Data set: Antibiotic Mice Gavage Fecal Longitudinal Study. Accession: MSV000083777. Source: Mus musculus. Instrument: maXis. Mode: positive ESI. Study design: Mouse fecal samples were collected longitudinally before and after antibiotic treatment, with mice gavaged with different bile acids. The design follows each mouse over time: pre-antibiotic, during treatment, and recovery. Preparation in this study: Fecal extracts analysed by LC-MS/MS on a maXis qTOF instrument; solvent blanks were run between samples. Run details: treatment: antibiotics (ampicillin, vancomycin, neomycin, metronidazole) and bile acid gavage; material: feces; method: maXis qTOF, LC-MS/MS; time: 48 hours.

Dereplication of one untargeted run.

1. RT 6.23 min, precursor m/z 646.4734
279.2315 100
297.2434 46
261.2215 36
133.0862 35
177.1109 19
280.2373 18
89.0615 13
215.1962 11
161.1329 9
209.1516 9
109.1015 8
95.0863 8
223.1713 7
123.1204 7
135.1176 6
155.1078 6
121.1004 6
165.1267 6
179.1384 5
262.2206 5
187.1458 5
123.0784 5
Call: C31H68NO12+; most likely C31H64O12 as [M+NH4]+. No structure assigned. Confidence 0.92.
Fragment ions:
- 297.2434: C18H33O3+
- 279.2315: C18H31O2+
- 261.2215: C18H29O+
- 177.1109: C8H17O4+
- 165.1267: C11H17O+
- 161.1329: C12H17+
- 135.1176: C10H15+
- 133.0862: C6H13O3+
- 121.1004: C9H13+
- 109.1015: C8H13+
- 95.0863: C7H11+
Candidates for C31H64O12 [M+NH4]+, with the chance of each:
- CCCCCCCCCOCCOCCOCCOCCOCCOCCOCCOCCOCCOCCOCCO, p=40%
- other, p=60%

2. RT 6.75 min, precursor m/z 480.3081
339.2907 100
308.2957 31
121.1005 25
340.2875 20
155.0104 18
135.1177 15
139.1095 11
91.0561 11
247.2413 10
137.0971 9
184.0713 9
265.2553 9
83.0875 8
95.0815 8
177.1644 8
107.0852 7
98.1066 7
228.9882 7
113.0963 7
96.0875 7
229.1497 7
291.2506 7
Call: The ion is C23H47NO7P+. Class: Glycerophospholipids. Confidence 1.00.
Fragment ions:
- 339.2907: C21H39O3+
- 308.2957: C20H38NO+
- 247.2413: C18H31+
- 177.1644: C13H21+
- 155.0104: C3H8O5P+
- 121.1005: C9H13+
- 113.0963: C7H13O+
- 107.0852: C8H11+

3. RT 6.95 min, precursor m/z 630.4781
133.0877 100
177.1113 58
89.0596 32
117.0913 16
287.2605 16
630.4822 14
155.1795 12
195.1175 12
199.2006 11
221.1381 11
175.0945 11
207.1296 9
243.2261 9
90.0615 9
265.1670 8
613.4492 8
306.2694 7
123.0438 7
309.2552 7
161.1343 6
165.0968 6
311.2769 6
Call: The ion is C31H68NO11+. Class: Organooxygen compounds. Confidence 0.97.
Fragment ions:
- 630.4822: C31H68NO11+ precursor
- 613.4492: C31H65O11+ (NH3 lost)
- 309.2552: C23H33+
- 287.2605: C20H33N+•
- 221.1381: C10H21O5+
- 195.1175: C15H15+
- 177.1113: C8H17O4+
- 155.1795: C11H23+
- 123.0438: C7H7O2+
- 117.0913: C6H13O2+
- 89.0596: C4H9O2+
